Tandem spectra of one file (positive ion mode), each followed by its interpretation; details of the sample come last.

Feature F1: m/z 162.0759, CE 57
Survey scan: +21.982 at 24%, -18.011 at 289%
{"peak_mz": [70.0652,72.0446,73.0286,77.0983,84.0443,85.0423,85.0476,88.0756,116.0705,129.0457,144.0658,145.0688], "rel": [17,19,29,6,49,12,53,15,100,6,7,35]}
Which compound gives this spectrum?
Likely formula C6H11NO4 ([M+H]+, ion C6H12NO4+). Retention time: 6.1 min.
Peaks: 70.0652 = C4H8N+ (C2H4O4 lost); 72.0446 = C3H6NO+ (C3H6O3 lost); 73.0286 = C3H5O2+ (C3H7NO2 lost); 84.0443 = C4H6NO+ (C2H6O3 lost); 88.0756 = C4H10NO+ (C2H2O3 lost); 116.0705 = C5H10NO2+ (CH2O2 lost); 144.0658 = C6H10NO3+ (H2O lost)

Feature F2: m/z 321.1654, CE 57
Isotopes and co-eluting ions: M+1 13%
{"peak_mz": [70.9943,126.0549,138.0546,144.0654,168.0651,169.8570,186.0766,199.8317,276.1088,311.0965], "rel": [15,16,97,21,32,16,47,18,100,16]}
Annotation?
Composition C13H25N2O7+; not identified further. Retention time: 6.1 min.
Peaks: 126.0549 = C6H8NO2+ (C7H17NO5 lost); 138.0546 = C7H8NO2+ (C6H17NO5 lost); 144.0654 = C6H10NO3+ (C7H15NO4 lost); 168.0651 = C8H10NO3+ (C5H15NO4 lost); 186.0766 = C8H12NO4+ (C5H13NO3 lost); 276.1088 = C11H18NO7+ (C2H7N lost)

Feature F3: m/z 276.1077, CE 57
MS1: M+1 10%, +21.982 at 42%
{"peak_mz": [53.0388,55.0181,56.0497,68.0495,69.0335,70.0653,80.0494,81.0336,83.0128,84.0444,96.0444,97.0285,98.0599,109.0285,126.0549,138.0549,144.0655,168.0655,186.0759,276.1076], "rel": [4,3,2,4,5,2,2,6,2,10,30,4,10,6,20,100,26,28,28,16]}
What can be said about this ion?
Composition C11H18NO7+; not identified further. Likely class: Organooxygen compounds. Retention time: 6.1 min.
Peaks: 69.0335 = C4H5O+; 81.0336 = C5H5O+ (C6H13NO6 lost); 84.0444 = C4H6NO+ (C7H12O6 lost); 96.0444 = C5H6NO+ (C6H12O6 lost); 97.0285 = C5H5O2+ (C6H13NO5 lost); 98.0599 = C5H8NO+ (C6H10O6 lost); 109.0285 = C6H5O2+ (C5H13NO5 lost); 126.0549 = C6H8NO2+ (C5H10O5 lost); 138.0549 = C7H8NO2+ (C4H10O5 lost); 144.0655 = C6H10NO3+ (C5H8O4 lost); 168.0655 = C8H10NO3+ (C3H8O4 lost); 186.0759 = C8H12NO4+ (C3H6O3 lost); 276.1076 = C11H18NO7+ precursor

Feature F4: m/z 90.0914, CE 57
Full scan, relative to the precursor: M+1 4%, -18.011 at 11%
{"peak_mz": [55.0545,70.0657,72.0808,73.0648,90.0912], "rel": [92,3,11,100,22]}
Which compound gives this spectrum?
Composition C4H12NO+; not identified further. Retention time: 6.1 min.
Possible structures for C4H11NO [M+H]+ (probability): 4-Amino-1-butanol, NCCCCO (0.12); other (0.88)
Peaks: 55.0545 = C4H7+ (H2O + NH3 lost); 72.0808 = C4H10N+ (H2O lost); 73.0648 = C4H9O+ (NH3 lost); 90.0912 = C4H12NO+ precursor

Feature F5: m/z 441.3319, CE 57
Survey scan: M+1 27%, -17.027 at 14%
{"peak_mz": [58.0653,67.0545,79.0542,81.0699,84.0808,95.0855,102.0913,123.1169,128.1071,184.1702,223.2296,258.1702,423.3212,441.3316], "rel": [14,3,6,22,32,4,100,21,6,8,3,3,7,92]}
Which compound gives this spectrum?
Likely formula C24H44N2O5 ([M+H]+, ion C24H45N2O5+). Retention time: 6.2 min.
Possible structures for C24H44N2O5 [M+H]+ (probability): CC1(C)CC(OC(=O)CCC(=O)OC2CC(C)(C)N(CCO)C(C)(C)C2)CC(C)(C)N1 (in silico) (0.16); other (0.84)
Peaks: 58.0653 = C3H8N+; 79.0542 = C6H7+; 81.0699 = C6H9+; 84.0808 = C5H10N+; 102.0913 = C5H12NO+; 123.1169 = C9H15+; 128.1071 = C7H14NO+; 184.1702 = C11H22NO+; 423.3212 = C24H43N2O4+ (H2O lost); 441.3316 = C24H45N2O5+ precursor

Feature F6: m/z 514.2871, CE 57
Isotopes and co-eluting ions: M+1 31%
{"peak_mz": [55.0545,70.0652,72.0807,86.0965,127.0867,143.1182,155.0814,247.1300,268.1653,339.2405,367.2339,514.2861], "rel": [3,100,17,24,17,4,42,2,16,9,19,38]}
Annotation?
Likely formula C23H39N5O8 ([M+H]+, ion C23H40N5O8+). Likely class: Polypeptides. Retention time: 6.2 min.
Peaks: 70.0652 = C4H8N+; 72.0807 = C4H10N+; 86.0965 = C5H12N+; 127.0867 = C6H11N2O+; 155.0814 = C7H11N2O2+; 268.1653 = C13H22N3O3+; 367.2339 = C18H31N4O4+ (C5H9NO4 lost); 514.2861 = C23H40N5O8+ precursor

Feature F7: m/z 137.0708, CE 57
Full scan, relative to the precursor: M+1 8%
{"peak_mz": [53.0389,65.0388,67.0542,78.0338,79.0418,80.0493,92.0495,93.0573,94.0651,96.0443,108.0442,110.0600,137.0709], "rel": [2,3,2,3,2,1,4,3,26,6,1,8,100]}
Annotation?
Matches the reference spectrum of 1-Methylnicotinamide. Formula C7H9N2O, ion [M]+, structure C(N)(=O)c1ccc[n+](C)c1. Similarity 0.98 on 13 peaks. Retention time: 6.2 min.
Peaks: 53.0389 = C4H5+ (C3H4N2O lost); 65.0388 = C5H5+ (C2H4N2O lost); 67.0542 = C5H7+ (C2H2N2O lost); 78.0338 = C5H4N+ (C2H5NO lost); 80.0493 = C5H6N+ (C2H3NO lost); 92.0495 = C6H6N+ (CH3NO lost); 94.0651 = C6H8N+ (HNCO lost); 96.0443 = C5H6NO+ (C2H3N lost); 108.0442 = C6H6NO+ (CH3N lost); 110.0600 = C6H8NO+ (HCN lost); 137.0709 = C7H9N2O+ precursor

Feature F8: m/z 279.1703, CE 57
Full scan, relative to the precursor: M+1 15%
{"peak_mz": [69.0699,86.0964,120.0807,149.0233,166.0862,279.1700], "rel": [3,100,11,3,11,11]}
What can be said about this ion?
Level 2: H-Leu-Phe-OH | C15H22N2O3 | [M+H]+ | CC(C)CC(N)C(=O)NC(Cc1ccccc1)C(=O)O Isomers are not excluded. Compound class: Organic acids and derivatives / Carboxylic acids and derivatives. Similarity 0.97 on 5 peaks. Retention time: 6.2 min.
Peaks: 86.0964 = C5H12N+ (C10H11NO3 lost); 120.0807 = C8H10N+ (C7H13NO3 lost); 149.0233 = C8H5O3+ (C7H18N2 lost); 166.0862 = C9H12NO2+ (C6H11NO lost); 279.1700 = C15H23N2O3+ precursor

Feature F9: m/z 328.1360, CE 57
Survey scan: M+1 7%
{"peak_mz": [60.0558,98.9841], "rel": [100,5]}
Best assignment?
Not annotated. Retention time: 6.2 min.

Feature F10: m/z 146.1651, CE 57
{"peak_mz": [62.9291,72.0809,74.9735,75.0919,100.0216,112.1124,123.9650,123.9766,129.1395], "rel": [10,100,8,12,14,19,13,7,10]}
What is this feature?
[M+H]+ of C7H19N3: spermidine, NCCCCNCCCN, or an isomer much like it. Likely class: Organonitrogen compounds. Retention time: 6.2 min.
Possible structures for C7H19N3 [M+H]+ (probability): spermidine, NCCCCNCCCN (0.45); other (0.55)
Peaks: 72.0809 = C4H10N+ (C3H10N2 lost); 75.0919 = C3H11N2+ (C4H9N lost); 129.1395 = C7H17N2+ (NH3 lost)

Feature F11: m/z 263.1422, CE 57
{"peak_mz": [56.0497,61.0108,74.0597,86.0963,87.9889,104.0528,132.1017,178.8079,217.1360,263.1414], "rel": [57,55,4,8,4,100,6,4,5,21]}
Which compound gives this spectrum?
Likely formula C11H22N2O3S ([M+H]+, ion C11H23N2O3S+). Likely class: Carboxylic acids and derivatives. Retention time: 6.3 min.
Possible structures for C11H22N2O3S [M+H]+ (probability): methionylisoleucine, CCC(C)C(NC(=O)C(N)CCSC)C(=O)O (0.42); Met-Leu, CSCCC(N)C(=O)NC(CC(C)C)C(=O)O (0.17); other (0.41)
Peaks: 56.0497 = C3H6N+; 61.0108 = C2H5S+; 74.0597 = C3H8NO+ (C8H15NO2S lost); 86.0963 = C5H12N+ (C6H11NO3S lost); 104.0528 = C4H10NS+ (C7H13NO3 lost); 132.1017 = C6H14NO2+ (C5H9NOS lost); 217.1360 = C10H21N2OS+ (CH2O2 lost); 263.1414 = C11H23N2O3S+ precursor

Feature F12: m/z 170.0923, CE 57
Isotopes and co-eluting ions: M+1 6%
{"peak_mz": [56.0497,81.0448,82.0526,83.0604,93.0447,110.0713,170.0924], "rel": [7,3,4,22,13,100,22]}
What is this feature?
C7H11N3O2, seen as [M+H]+. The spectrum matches Histidine methyl ester, COC(=O)C(N)Cc1cnc[nH]1 (MSI level 2). A positional isomer or stereoisomer could give the same spectrum. (Organic acids and derivatives / Carboxylic acids and derivatives). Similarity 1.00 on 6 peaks. Retention time: 6.3 min.
Peaks: 56.0497 = C3H6N+ (C4H6N2O2 lost); 81.0448 = C4H5N2+ from *Cc1cnc[nH]1; 83.0604 = C4H7N2+ from *Cc1cnc[nH]1; 93.0447 = C5H5N2+ (C2H7NO2 lost); 110.0713 = C5H8N3+ histidine immonium; 170.0924 = C7H12N3O2+ precursor

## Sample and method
Species: Homo sapiens; Rickettsia parkeri
Mass spectrometer: Thermo Q Exactive HF hybrid Orbitrap
Run details: strain: A549; material: A549 cells; treatment: Rickettsia parkeri infection; time: 4 days; genotype: Rickettsia parkeri & human
Title: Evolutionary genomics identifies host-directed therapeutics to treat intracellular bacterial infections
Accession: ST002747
